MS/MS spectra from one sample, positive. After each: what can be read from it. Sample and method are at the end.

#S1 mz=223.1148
m/z 151.058|115[C9H11S+ (loss of C4H8O)] 163.058|598[C10H11S+ (loss of C3H8O)] 172.125|231 176.065|31 177.073|330[C11H13S+ (loss of C2H6O)] 205.104|287[C13H17S+ (loss of H2O)] 223.115|999[C13H19OS+ (precursor)]
Annotation: Composition C13H19OS+; not identified further. Class: Thiophenols. Estimated probability 1.00. Observed at 233 s.

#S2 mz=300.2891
m/z 95.085|110[C7H11+] 109.101|80[C8H13+] 123.117|54[C9H15+] 239.237|97[C16H31O+ (loss of C2H7NO)] 282.279|275[C18H36NO+ (loss of H2O)] 283.263|922[C18H35O2+ (loss of NH3)] 300.290|999[C18H38NO2+ (precursor)]
Annotation: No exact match. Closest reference: Myristoyl Ethanolamide, CCCCCCCCCCCCCC(=O)NCCO ([M+H]+ 272.2584), shifted by +28.0313 (+C2H4). Formula C18H37NO2, [M+H]+. Most simply C2H4 more (chain two carbons longer, or two methyls), position undetermined. The link is tentative. Observed at 531 s.

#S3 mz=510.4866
m/z 254.248|208[C16H32NO+] 272.258|75[C16H34NO2+] 282.279|999[C18H36NO+] 300.290|318[C18H38NO2+]
Annotation: C32H64NO3+; most likely C32H63NO3 as [M+H]+. No structure assigned. Class: Fatty Acyls. Estimated probability 0.98. Observed at 1234 s.
Ranked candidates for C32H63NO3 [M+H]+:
  2-(hexadecanoylamino)ethyl tetradecanoate, CCCCCCCCCCCCCCCC(=O)NCCOC(=O)CCCCCCCCCCCCC, p=24%
  N-(2-hydroxyethyl)-N-tetradecanoylhexadecanamide, CCCCCCCCCCCCCCCC(=O)N(CCO)C(=O)CCCCCCCCCCCCC, p=6%
  CCCCCCCCCCCCCCCC(=O)OCCNC(=O)CCCCCCCCCCCCC (in silico), p=3%
  something else, p=67%

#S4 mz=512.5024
m/z 228.232|35[C14H30NO+] 256.263|332[C16H34NO+] 274.274|16[C16H36NO2+] 283.263|256[C18H35O2+] 311.295|29[C20H39O2+] 512.503|999[C32H66NO3+ (precursor)]
Annotation: Composition C32H66NO3+; not identified further. Estimated probability 0.99. Observed at 1329 s.

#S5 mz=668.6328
m/z 283.219|479 283.841|52 311.303|525 369.355|999[C27H45+] 371.442|48 375.458|58 395.294|46 410.464|42 423.345|87 479.295|40 552.566|53 553.317|52 583.567|62 592.404|42 608.725|52 610.426|124 611.401|48 613.457|45 633.478|154 650.716|461 651.621|206 659.740|209
Annotation: Fragments are those of a cholesteryl ester. Mass fits CE 18:1, C45H78O2, as [M+NH4]+. Observed at 1740 s.

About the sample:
Organism: Homo sapiens
Instrument: LTQ Velos ETD
Clinical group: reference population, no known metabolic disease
Method: LC-MS/MS lipidomics, positive mode
Material: cerebrospinal fluid
Project: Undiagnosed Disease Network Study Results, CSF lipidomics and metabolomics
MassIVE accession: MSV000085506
